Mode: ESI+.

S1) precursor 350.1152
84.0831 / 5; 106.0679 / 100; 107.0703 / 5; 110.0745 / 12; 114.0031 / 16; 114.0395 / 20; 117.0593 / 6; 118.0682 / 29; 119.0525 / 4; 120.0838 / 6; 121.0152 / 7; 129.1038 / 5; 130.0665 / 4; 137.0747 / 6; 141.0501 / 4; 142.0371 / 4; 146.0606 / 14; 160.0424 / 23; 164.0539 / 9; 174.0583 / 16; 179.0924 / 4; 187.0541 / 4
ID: [M+H]+ of C16H19N3O4S. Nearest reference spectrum Ampicillin, CC1(C)SC2C(N=C(O)C(N)c3ccccc3)C(=O)N2C1C(=O)O; the fit is partial, so an isomer is as likely. RT 3.0 min.
Peaks: 174.0583 C7H12NO2S+; 160.0424 C6H10NO2S+; 146.0606 C9H8NO+; 137.0747 C4H13N2OS+; 119.0525 C5H11OS+; 118.0682 C5H12NS+; 106.0679 C4H12NS+

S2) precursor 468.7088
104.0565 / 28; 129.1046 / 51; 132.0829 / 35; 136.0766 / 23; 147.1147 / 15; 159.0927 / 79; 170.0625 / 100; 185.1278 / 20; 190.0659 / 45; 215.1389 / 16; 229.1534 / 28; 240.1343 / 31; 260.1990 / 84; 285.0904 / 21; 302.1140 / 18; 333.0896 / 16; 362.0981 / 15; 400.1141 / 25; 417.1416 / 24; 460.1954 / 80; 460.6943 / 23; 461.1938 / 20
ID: Unknown. RT 3.5 min.

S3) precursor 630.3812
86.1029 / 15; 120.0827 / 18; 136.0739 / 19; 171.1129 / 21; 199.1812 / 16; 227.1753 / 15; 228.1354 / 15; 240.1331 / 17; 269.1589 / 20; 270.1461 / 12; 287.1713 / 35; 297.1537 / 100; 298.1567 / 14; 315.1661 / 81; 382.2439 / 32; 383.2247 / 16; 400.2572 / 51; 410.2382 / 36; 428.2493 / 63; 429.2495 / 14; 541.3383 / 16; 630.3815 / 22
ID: Likely formula C28H51N7O9 ([M+H]+, ion C28H52N7O9+). RT 3.5 min.
Peaks: 630.3815 C28H52N7O9+ precursor; 541.3383 C28H43N7O4+•; 428.2493 C19H34N5O6+; 400.2572 C20H36N2O6+•; 315.1661 C13H23N4O5+; 287.1713 C12H23N4O4+; 270.1461 C13H16N7+; 240.1331 C11H18N3O3+; 227.1753 C12H23N2O2+; 171.1129 C8H15N2O2+; 136.0739 C6H8N4+•

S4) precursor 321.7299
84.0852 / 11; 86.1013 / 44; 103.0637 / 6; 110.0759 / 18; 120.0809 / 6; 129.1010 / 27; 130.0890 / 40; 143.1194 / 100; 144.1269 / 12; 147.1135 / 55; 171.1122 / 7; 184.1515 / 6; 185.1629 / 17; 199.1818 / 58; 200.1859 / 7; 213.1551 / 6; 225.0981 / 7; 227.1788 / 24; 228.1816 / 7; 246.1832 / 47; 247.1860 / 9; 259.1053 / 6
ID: Not annotated. RT 3.5 min.

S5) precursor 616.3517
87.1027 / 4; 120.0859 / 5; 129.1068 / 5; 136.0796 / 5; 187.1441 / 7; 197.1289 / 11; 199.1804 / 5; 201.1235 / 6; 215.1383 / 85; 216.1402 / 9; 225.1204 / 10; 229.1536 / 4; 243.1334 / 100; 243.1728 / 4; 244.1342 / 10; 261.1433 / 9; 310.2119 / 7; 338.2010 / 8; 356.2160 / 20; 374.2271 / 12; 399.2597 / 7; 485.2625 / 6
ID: Likely formula C28H49N5O10 ([M+H]+, ion C28H50N5O10+). RT 4.0 min.
Peaks: 485.2625 C27H37N2O6+; 374.2271 C17H32N3O6+; 356.2160 C17H30N3O5+; 338.2010 C12H28N5O6+; 310.2119 C16H28N3O3+; 261.1433 C11H21N2O5+; 243.1728 C17H23O+; 243.1334 C11H19N2O4+; 229.1536 C11H21N2O3+; 215.1383 C10H19N2O3+; 201.1235 C9H17N2O3+; 199.1804 C11H23N2O+; 197.1289 C10H17N2O2+; 187.1441 C9H19N2O2+

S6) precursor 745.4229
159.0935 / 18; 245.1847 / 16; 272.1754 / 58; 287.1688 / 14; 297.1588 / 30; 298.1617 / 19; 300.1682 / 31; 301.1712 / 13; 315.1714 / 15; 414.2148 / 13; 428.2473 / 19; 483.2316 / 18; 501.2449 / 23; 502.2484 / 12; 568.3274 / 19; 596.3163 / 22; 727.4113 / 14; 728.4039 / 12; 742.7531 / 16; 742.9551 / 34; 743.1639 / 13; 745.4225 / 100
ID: Likely formula C36H56N8O9 ([M+H]+, ion C36H57N8O9+). RT 4.2 min.
Peaks: 745.4225 C36H57N8O9+ precursor; 727.4113 C36H55N8O8+ loss of H2O; 596.3163 C30H42N7O6+; 502.2484 C21H36N5O9+; 297.1588 C18H21N2O2+; 287.1688 C10H21N7O3+•; 272.1754 C16H22N3O+; 245.1847 C12H25N2O3+

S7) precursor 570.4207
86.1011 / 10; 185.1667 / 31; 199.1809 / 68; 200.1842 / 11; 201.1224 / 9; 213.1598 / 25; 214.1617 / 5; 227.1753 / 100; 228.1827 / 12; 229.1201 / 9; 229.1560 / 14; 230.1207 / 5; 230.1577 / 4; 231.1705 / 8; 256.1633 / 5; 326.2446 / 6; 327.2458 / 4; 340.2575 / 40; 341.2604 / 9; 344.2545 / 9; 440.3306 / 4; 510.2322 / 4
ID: Likely formula C29H55N5O6 ([M+H]+, ion C29H56N5O6+). RT 4.5 min.
Peaks: 344.2545 C17H34N3O4+; 340.2575 C18H34N3O3+; 231.1705 C11H23N2O3+; 229.1560 C14H19N3+•; 227.1753 C12H23N2O2+; 213.1598 C11H21N2O2+; 201.1224 C9H17N2O3+; 199.1809 C11H23N2O+

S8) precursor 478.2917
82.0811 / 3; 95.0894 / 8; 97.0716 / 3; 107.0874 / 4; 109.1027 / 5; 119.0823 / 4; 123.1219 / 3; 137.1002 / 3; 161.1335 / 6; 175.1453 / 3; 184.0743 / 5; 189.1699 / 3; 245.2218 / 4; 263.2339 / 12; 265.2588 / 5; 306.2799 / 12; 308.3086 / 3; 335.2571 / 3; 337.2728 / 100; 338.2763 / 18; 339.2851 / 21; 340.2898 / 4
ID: Level 3: LPE 18:2 | C23H44NO7P | [M+H]+. The chain is known only by its carbons and double bonds. RT 6.4 min.
Peaks: 337.2728 C21H37O3+; 306.2799 C20H36NO+

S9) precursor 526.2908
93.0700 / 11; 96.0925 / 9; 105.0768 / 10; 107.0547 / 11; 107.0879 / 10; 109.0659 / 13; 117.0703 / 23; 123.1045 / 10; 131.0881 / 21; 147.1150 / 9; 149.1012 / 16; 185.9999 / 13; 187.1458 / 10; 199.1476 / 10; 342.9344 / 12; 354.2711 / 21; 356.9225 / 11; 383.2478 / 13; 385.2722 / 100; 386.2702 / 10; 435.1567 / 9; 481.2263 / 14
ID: lysophosphatidylethanolamine; LPE 22:6; C27H44NO7P; [M+H]+. RT 6.4 min.
Peaks: 385.2722 C25H37O3+; 199.1476 C15H19+; 117.0703 C9H9+; 93.0700 C7H9+

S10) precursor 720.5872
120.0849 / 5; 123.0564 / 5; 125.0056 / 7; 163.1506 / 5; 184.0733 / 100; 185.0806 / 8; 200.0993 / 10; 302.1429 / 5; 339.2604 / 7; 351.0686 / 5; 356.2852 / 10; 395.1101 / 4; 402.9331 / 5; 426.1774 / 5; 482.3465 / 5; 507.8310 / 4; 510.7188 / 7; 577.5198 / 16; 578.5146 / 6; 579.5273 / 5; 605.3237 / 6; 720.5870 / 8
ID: ether phosphatidylcholine; PC O-32:0; C40H82NO7P; [M+H]+. RT 6.4 min.
Peaks: 720.5870 C40H83NO7P+ precursor; 577.5198 C37H69O4+; 185.0806 C9H13O4+

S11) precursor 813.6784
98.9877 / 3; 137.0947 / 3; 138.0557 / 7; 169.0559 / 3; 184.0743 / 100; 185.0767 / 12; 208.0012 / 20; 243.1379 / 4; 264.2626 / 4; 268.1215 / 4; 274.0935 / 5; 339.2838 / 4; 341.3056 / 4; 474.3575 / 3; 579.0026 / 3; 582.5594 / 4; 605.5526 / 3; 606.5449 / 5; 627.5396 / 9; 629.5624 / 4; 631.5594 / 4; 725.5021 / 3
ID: Level 3: SM 42:2;O2 | C47H93N2O6P | [M+H]+. RT 6.5 min.
Peaks: 208.0012 C5H7NO6P+

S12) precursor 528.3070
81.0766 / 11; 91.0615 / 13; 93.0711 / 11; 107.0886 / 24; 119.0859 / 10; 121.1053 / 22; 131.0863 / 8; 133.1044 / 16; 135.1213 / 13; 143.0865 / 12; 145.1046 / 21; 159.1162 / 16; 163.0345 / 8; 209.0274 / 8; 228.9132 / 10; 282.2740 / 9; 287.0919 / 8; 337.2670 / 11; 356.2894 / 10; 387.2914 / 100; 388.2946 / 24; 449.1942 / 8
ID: lysophosphatidylethanolamine; LPE 22:5; C27H46NO7P; [M+H]+. RT 6.5 min.
Peaks: 159.1162 C12H15+; 119.0859 C9H11+

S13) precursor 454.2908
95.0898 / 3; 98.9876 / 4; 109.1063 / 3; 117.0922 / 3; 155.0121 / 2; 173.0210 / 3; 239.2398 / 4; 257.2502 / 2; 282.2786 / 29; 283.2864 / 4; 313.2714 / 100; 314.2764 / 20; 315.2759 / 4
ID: Lipid: LPE 16:0 (C21H44NO7P, [M+H]+). RT 6.7 min.
Peaks: 313.2714 C19H37O3+; 282.2786 C18H36NO+

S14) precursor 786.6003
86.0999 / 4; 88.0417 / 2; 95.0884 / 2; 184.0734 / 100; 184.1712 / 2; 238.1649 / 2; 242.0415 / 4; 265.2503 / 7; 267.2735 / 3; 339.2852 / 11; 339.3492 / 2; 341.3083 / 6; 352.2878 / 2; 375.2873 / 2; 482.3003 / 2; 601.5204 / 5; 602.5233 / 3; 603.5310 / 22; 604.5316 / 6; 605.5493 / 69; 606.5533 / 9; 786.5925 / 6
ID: phosphatidylcholine; PC 36:2; C44H84NO8P; [M+H]+. RT 6.8 min.
Peaks: 786.5925 C44H85NO8P+ precursor; 605.5493 C39H73O4+; 603.5310 C39H71O4+

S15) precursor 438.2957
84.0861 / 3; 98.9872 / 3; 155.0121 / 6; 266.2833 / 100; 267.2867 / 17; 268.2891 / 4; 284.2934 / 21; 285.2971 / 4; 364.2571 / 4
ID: C21H44NO6P, seen as [M+H]+: LPE O-16:1. RT 6.8 min.
Peaks: 284.2934 C18H38NO+; 266.2833 C18H36N+

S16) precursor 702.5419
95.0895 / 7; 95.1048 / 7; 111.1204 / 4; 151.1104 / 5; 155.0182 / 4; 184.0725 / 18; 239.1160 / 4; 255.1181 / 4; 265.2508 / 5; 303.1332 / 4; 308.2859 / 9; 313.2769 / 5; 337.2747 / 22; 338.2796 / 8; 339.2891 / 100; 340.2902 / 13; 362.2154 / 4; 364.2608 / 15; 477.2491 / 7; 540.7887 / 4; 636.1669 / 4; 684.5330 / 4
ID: Ion formula C39H77NO7P+; adduct and structure open. Likely class: Glycerophospholipids. RT 6.9 min.
Peaks: 684.5330 C39H75NO6P+ loss of H2O; 339.2891 C21H39O3+; 303.1332 C14H24O5P+; 265.2508 C18H33O+; 151.1104 C10H15O+

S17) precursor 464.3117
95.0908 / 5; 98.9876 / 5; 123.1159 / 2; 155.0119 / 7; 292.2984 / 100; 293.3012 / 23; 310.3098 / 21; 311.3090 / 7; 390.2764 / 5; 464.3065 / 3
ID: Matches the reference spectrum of LPE O-18:2: C23H46NO6P, ion [M+H]+. RT 7.0 min.
Peaks: 390.2764 C20H41NO4P+ loss of C3H6O2; 310.3098 C20H40NO+; 292.2984 C20H38N+

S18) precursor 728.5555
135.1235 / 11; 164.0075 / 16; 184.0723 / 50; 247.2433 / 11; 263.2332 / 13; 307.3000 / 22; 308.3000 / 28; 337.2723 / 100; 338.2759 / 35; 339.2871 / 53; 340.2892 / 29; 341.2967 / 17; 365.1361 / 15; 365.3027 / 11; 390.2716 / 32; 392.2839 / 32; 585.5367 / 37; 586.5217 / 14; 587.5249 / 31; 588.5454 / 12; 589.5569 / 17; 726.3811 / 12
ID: Ion formula C41H79NO7P+; adduct and structure open. Likely class: Glycerophospholipids. RT 7.0 min.
Peaks: 589.5569 C39H73O3+; 588.5454 C35H75NO3P+; 585.5367 C36H74O3P+; 365.3027 C23H41O3+; 339.2871 C21H39O3+; 337.2723 C21H37O3+; 307.3000 C21H39O+

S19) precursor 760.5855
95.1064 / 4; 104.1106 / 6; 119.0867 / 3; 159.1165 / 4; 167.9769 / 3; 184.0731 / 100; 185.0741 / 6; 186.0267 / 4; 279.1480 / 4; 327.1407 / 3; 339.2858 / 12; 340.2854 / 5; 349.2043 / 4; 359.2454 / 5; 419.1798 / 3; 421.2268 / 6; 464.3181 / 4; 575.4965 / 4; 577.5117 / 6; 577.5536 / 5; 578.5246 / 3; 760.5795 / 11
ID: phosphatidylcholine; PC 34:1; C42H82NO8P; [M+H]+. RT 7.0 min.
Peaks: 760.5795 C42H83NO8P+ precursor; 577.5536 C38H73O3+; 340.2854 C20H38NO3+

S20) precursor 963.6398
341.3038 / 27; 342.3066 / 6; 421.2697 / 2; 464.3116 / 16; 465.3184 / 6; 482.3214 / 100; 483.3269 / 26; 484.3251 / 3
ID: Ion formula C46H97N2O14P2+; adduct and structure open. RT 7.3 min.
Peaks: 464.3116 C23H47NO6P+; 341.3038 C21H41O3+

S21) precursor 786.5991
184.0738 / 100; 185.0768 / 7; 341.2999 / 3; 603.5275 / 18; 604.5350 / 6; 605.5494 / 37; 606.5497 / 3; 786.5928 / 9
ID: Lipid: PC 36:2 (C44H84NO8P, [M+H]+). Sum composition; the individual chains are not resolved. RT 7.3 min.
Peaks: 786.5928 C44H85NO8P+ precursor; 605.5494 C39H73O4+

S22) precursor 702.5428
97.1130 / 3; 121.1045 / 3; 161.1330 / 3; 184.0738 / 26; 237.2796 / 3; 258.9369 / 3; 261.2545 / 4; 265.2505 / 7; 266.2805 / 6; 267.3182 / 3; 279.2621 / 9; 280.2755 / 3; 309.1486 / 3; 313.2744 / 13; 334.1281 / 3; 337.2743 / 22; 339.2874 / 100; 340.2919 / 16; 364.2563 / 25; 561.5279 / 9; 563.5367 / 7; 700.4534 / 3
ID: Ion formula C39H77NO7P+; adduct and structure open. Likely class: Glycerophospholipids. RT 7.4 min.
Peaks: 563.5367 C37H71O3+; 339.2874 C21H39O3+; 337.2743 C21H37O3+; 313.2744 C19H37O3+; 265.2505 C18H33O+

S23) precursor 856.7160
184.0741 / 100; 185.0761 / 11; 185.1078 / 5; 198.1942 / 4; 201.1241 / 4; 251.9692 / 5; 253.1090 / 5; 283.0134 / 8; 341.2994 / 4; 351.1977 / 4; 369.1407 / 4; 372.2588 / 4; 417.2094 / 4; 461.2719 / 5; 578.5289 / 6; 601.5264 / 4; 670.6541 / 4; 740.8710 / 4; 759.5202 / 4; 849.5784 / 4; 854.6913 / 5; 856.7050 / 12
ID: Level 3: PC O-42:2 | C50H98NO7P | [M+H]+. RT 7.5 min.
Peaks: 856.7050 C50H99NO7P+ precursor; 578.5289 C33H73NO4P+

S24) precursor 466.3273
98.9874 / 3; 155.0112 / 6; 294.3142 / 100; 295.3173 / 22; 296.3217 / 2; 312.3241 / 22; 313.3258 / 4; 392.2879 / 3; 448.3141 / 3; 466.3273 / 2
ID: Ion formula C23H49NO6P+; adduct and structure open. RT 7.5 min.
Peaks: 466.3273 C23H49NO6P+ precursor; 312.3241 C20H42NO+; 294.3142 C20H40N+

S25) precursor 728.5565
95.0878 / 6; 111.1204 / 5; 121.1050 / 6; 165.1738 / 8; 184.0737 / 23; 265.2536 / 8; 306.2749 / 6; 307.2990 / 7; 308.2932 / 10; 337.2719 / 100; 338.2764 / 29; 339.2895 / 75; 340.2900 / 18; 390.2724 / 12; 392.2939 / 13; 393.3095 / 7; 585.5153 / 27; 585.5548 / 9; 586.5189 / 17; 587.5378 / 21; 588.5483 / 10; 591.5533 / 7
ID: Ion formula C41H79NO7P+; adduct and structure open. RT 7.6 min.
Peaks: 588.5483 C35H75NO3P+; 587.5378 C39H71O3+; 586.5189 C38H68NO3+; 392.2939 C27H38NO+; 339.2895 C21H39O3+; 337.2719 C21H37O3+; 308.2932 C20H38NO+; 307.2990 C21H39O+

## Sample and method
Organism: Homo sapiens
Instrument: maXis
Preparation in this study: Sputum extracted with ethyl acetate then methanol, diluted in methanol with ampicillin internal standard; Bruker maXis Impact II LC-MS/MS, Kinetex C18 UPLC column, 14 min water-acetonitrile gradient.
Clinical group: cystic fibrosis
Method: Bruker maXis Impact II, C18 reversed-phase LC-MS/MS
Extract: ethyl acetate and methanol
Material: sputum
Title: Longitudinal CF Sputum Samples
Tags: Cystic Fibrosis
